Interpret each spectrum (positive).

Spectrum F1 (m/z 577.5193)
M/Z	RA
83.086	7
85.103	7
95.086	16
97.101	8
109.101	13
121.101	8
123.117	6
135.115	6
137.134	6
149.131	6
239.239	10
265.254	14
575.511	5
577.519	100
The ion is C37H69O4+. Likely class: Glycerolipids. Confidence 1.00. It comes off at 10.0 min.
Annotated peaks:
- m/z 83.086 C6H11+
- m/z 95.086 C7H11+
- m/z 97.101 C7H13+
- m/z 109.101 C8H13+
- m/z 121.101 C9H13+
- m/z 123.117 C9H15+
- m/z 239.239 C16H31O+
- m/z 265.254 C18H33O+
- m/z 577.519 precursor

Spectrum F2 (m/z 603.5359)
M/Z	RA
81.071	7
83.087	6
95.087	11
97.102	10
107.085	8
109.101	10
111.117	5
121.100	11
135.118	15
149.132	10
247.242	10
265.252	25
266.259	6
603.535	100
C39H71O4+; most likely C39H72O5 as [M+H-H2O]+. No structure assigned. Likely class: Glycerolipids. Confidence 0.94. It comes off at 10.1 min.
Annotated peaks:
- m/z 81.071 C6H9+
- m/z 97.102 C7H13+
- m/z 107.085 C8H11+
- m/z 109.101 C8H13+
- m/z 111.117 C8H15+
- m/z 149.132 C11H17+
- m/z 247.242 C18H31+
- m/z 265.252 C18H33O+
- m/z 603.535 precursor

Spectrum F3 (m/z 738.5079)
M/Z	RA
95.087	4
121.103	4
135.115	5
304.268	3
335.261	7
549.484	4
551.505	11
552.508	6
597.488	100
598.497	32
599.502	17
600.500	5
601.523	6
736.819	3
PE 36:5, C41H72NO8P, [M+H]+; phosphatidylethanolamine by its class-specific fragments. It comes off at 10.1 min.
Annotated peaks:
- m/z 551.505 C35H67O4+
- m/z 597.488 C39H65O4+
- m/z 598.497 C35H69NO4P+
- m/z 599.502 C39H67O4+
- m/z 601.523 C39H69O4+

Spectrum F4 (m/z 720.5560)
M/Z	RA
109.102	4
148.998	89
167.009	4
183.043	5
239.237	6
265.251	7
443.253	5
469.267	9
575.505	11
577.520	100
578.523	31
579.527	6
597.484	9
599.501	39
The ion is C39H79NO8P+. Likely class: Glycerophospholipids. Confidence 0.96. It comes off at 10.3 min.
Annotated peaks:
- m/z 183.043 C5H12O5P+
- m/z 239.237 C16H31O+
- m/z 575.505 C37H67O4+
- m/z 577.520 C37H69O4+
- m/z 597.484 C32H70O7P+

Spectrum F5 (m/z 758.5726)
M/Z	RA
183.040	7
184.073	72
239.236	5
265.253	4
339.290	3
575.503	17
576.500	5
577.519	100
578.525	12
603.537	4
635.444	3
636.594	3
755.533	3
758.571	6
[M+H]+ of PC 34:2, C42H80NO8P (rule-based lipid annotation). It comes off at 10.3 min.
Annotated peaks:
- m/z 184.073 C5H15NO4P+
- m/z 239.236 C16H31O+
- m/z 575.503 C37H67O4+
- m/z 576.500 C36H66NO4+
- m/z 577.519 C37H69O4+
- m/z 578.525 C33H73NO4P+
- m/z 758.571 precursor

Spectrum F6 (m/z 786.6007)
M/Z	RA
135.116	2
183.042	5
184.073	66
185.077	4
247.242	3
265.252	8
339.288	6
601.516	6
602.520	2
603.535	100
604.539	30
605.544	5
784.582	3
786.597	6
Level 3: PC 36:2 | C44H84NO8P | [M+H]+. It comes off at 10.4 min.
Annotated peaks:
- m/z 183.042 C5H12O5P+
- m/z 184.073 C5H15NO4P+
- m/z 265.252 C18H33O+
- m/z 339.288 C21H39O3+
- m/z 601.516 C39H69O4+
- m/z 603.535 C39H71O4+
- m/z 786.597 precursor

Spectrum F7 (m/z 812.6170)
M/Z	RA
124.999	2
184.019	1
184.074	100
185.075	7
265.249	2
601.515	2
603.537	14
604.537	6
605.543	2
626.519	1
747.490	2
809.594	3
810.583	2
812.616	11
Lipid: PC 38:3 (C46H86NO8P, [M+H]+). It comes off at 10.4 min.
Annotated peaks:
- m/z 184.074 C5H15NO4P+
- m/z 603.537 C39H71O4+
- m/z 812.616 precursor

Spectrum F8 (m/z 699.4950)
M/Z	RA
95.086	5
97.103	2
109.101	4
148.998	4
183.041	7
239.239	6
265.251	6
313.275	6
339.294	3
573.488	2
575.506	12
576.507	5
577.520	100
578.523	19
The ion is C39H72O8P+. Another ion of the same compound would help confirm this. Confidence 0.90. It comes off at 10.4 min.
Annotated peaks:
- m/z 95.086 C7H11+
- m/z 265.251 C18H33O+
- m/z 313.275 C19H37O3+
- m/z 575.506 C37H67O4+
- m/z 577.520 C37H69O4+

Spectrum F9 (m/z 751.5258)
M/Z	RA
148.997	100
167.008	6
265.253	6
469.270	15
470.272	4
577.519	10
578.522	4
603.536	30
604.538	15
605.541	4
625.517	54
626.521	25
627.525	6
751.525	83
The ion is C41H77NaO8P+. Likely class: Glycerophospholipids. Confidence 0.99. It comes off at 10.5 min.
Annotated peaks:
- m/z 148.997 C2H7NaO4P+
- m/z 167.008 C2H9NaO5P+
- m/z 265.253 C18H33O+
- m/z 751.525 precursor

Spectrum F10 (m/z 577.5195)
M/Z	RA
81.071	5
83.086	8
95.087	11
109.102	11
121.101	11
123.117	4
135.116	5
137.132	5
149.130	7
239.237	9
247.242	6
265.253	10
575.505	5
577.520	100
The ion is C37H69O4+. Likely class: Glycerolipids. Confidence 1.00. It comes off at 10.6 min.
Annotated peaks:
- m/z 83.086 C6H11+
- m/z 95.087 C7H11+
- m/z 109.102 C8H13+
- m/z 121.101 C9H13+
- m/z 123.117 C9H15+
- m/z 137.132 C10H17+
- m/z 239.237 C16H31O+
- m/z 247.242 C18H31+
- m/z 265.253 C18H33O+
- m/z 577.520 precursor

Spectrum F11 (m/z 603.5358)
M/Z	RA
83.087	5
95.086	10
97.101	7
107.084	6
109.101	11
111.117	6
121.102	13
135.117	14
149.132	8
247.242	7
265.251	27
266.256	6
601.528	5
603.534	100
The ion is C39H71O4+. Likely class: Glycerolipids. Confidence 1.00. It comes off at 10.6 min.
Annotated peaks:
- m/z 83.087 C6H11+
- m/z 95.086 C7H11+
- m/z 97.101 C7H13+
- m/z 109.101 C8H13+
- m/z 111.117 C8H15+
- m/z 121.102 C9H13+
- m/z 135.117 C10H15+
- m/z 149.132 C11H17+
- m/z 247.242 C18H31+
- m/z 265.251 C18H33O+
- m/z 603.534 precursor

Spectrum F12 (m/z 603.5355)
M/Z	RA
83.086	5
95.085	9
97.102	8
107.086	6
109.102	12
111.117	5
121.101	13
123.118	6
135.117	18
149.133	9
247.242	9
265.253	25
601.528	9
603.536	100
The ion is C39H71O4+. Likely class: Glycerolipids. Confidence 1.00. It comes off at 10.6 min.
Annotated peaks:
- m/z 83.086 C6H11+
- m/z 95.085 C7H11+
- m/z 97.102 C7H13+
- m/z 107.086 C8H11+
- m/z 109.102 C8H13+
- m/z 111.117 C8H15+
- m/z 121.101 C9H13+
- m/z 123.118 C9H15+
- m/z 135.117 C10H15+
- m/z 149.133 C11H17+
- m/z 247.242 C18H31+
- m/z 265.253 C18H33O+
- m/z 603.536 precursor

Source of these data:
Source given for the study: food metagenome
Acquired on: maXis
Material: food
Extract: ethanol-water
Method: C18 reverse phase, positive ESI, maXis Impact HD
Study: GFOP - Food - Plate1-26;28
Repository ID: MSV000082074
